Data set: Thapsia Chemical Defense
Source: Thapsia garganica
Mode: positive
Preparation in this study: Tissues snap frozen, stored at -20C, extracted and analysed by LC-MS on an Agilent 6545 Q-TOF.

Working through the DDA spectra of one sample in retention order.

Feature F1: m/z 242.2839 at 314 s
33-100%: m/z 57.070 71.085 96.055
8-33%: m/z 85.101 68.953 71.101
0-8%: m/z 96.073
Composition C16H36N+; not identified further. Likely class: Organonitrogen compounds.
Annotated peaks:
m/z 85.101 C6H13+ (loss of C10H23N)
m/z 71.085 C5H11+ (loss of C11H25N)
m/z 57.070 C4H9+ (loss of C12H27N)

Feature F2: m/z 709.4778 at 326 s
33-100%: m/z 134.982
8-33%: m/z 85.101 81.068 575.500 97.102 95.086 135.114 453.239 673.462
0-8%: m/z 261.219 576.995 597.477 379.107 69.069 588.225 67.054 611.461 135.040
Likely formula C38H71O8P ([M+Na]+, ion C38H71NaO8P+). Likely class: Glycerophospholipids.
Annotated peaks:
m/z 453.239 C22H39NaO6P+
m/z 134.982 CH5NaO4P+
m/z 97.102 C7H13+
m/z 95.086 C7H11+
m/z 85.101 C6H13+
m/z 69.069 C5H9+
Structure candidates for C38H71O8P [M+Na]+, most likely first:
30% CCCCCC=CCC=CCCCCCCCC(=O)OC(COC(=O)CCCCCCCCCCCCCCC)COP(=O)(O)OC
8% CCCCCCC=CCC=CCCCCCCCC(=O)OC(COC(=O)CCCCCCCCCCCCCC)COP(=O)(O)OC
4% CCCCC=CCC=CCCCCCCCC(=O)OC(COC(=O)CCCCCCCCCCCCCCCC)COP(=O)(O)OC
4% CCCCCC=CCC=CCCCCCCCCCC(=O)OC(COC(=O)CCCCCCCCCCCCC)COP(=O)(O)OC
3% CCCCCC=CCC=CCCCCCCCC(=O)OCC(COP(=O)(O)OC)OC(=O)CCCCCCCCCCCCCCC (in silico)
51% something else

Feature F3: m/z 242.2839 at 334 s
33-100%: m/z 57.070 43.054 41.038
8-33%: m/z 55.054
Composition C16H36N+; not identified further. Likely class: Organonitrogen compounds.
Annotated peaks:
m/z 57.070 C4H9+ (loss of C12H27N)
m/z 55.054 C4H7+ (loss of C12H29N)
m/z 43.054 C3H7+ (loss of C13H29N)
m/z 41.038 C3H5+

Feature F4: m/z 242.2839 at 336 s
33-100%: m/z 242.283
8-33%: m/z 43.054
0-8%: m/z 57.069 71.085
Composition C16H36N+; not identified further. Likely class: Organonitrogen compounds.
Annotated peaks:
m/z 242.283 precursor
m/z 71.085 C5H11+ (loss of C11H25N)
m/z 57.069 C4H9+ (loss of C12H27N)
m/z 43.054 C3H7+ (loss of C13H29N)

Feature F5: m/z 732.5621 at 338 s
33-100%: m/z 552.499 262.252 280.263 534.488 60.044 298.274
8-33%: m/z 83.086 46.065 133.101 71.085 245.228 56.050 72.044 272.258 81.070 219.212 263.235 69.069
Likely formula C40H77NO10 ([M+H]+, ion C40H78NO10+). Likely class: Sphingolipids.
Annotated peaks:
m/z 552.499 C34H66NO4+ (loss of C6H12O6)
m/z 534.488 C34H64NO3+ (loss of C6H14O7)
m/z 298.274 C18H36NO2+
m/z 280.263 C18H34NO+
m/z 272.258 C16H34NO2+
m/z 263.235 C18H31O+
m/z 262.252 C18H32N+
m/z 133.101 C10H13+
m/z 83.086 C6H11+
m/z 81.070 C6H9+
m/z 72.044 C3H6NO+
m/z 71.085 C5H11+
m/z 69.069 C5H9+
m/z 60.044 C2H6NO+
m/z 56.050 C3H6N+
m/z 46.065 C2H8N+

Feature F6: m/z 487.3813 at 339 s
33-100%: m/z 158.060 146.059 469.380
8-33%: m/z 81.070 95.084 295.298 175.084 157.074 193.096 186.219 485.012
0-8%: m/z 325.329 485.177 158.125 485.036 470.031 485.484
Unknown.

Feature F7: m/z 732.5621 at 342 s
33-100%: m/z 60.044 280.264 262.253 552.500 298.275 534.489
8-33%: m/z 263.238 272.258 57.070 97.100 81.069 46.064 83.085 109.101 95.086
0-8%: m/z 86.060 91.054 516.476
Likely formula C40H77NO10 ([M+H]+, ion C40H78NO10+).
Annotated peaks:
m/z 552.500 C34H66NO4+ (loss of C6H12O6)
m/z 534.489 C34H64NO3+ (loss of C6H14O7)
m/z 298.275 C18H36NO2+
m/z 280.264 C18H34NO+
m/z 272.258 C16H34NO2+
m/z 263.238 C18H31O+
m/z 262.253 C18H32N+
m/z 109.101 C8H13+
m/z 97.100 C7H13+
m/z 95.086 C7H11+
m/z 91.054 C7H7+
m/z 86.060 C4H8NO+
m/z 83.085 C6H11+
m/z 81.069 C6H9+
m/z 60.044 C2H6NO+
m/z 57.070 C4H9+
m/z 46.064 C2H8N+

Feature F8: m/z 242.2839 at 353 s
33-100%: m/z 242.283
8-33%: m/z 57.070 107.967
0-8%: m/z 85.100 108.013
Composition C16H36N+; not identified further. Likely class: Organonitrogen compounds.
Annotated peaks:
m/z 242.283 precursor
m/z 85.100 C6H13+ (loss of C10H23N)
m/z 57.070 C4H9+ (loss of C12H27N)

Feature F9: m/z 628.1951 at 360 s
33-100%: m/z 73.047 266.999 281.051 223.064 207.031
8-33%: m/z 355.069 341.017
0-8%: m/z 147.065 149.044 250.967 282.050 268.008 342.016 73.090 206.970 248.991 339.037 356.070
Unknown.

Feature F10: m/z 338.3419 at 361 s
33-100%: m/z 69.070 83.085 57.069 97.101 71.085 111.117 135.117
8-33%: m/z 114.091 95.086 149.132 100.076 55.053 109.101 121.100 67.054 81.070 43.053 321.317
[M+H]+ of FA 22:1 amide, C22H43NO; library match, given at the level the spectrum supports. (fatty acid amide).
Annotated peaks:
m/z 321.317 C22H41O+ (loss of NH3)
m/z 149.132 C11H17+ (loss of C11H27NO)
m/z 135.117 C10H15+
m/z 121.100 C9H13+
m/z 114.091 C6H12NO+
m/z 111.117 C8H15+
m/z 109.101 C8H13+
m/z 100.076 C5H10NO+
m/z 97.101 C7H13+
m/z 95.086 C7H11+
m/z 83.085 C6H11+
m/z 81.070 C6H9+
m/z 71.085 C5H11+
m/z 69.070 C5H9+
m/z 67.054 C5H7+
m/z 57.069 C4H9+
m/z 55.053 C4H7+

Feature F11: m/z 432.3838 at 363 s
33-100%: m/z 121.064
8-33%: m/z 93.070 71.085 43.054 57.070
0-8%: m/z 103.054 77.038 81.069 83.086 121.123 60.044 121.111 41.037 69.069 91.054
Composition C28H50NO2+; not identified further.
Annotated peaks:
m/z 121.064 C8H9O+
m/z 103.054 C8H7+
m/z 93.070 C7H9+
m/z 81.069 C6H9+
m/z 77.038 C6H5+
m/z 71.085 C5H11+
m/z 57.070 C4H9+
m/z 43.054 C3H7+

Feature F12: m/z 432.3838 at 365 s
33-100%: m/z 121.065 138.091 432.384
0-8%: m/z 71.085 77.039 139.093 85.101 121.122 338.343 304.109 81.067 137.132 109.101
Level 3: C28H49NO2 | [M+H]+ | CCCCCCCCCCCCCCCCCCCC(=O)NCCc1ccc(O)cc1 or isomer Chain isomers are possible.
Annotated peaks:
m/z 432.384 precursor
m/z 138.091 C8H12NO+
m/z 121.065 C8H9O+
m/z 85.101 C6H13+
m/z 71.085 C5H11+
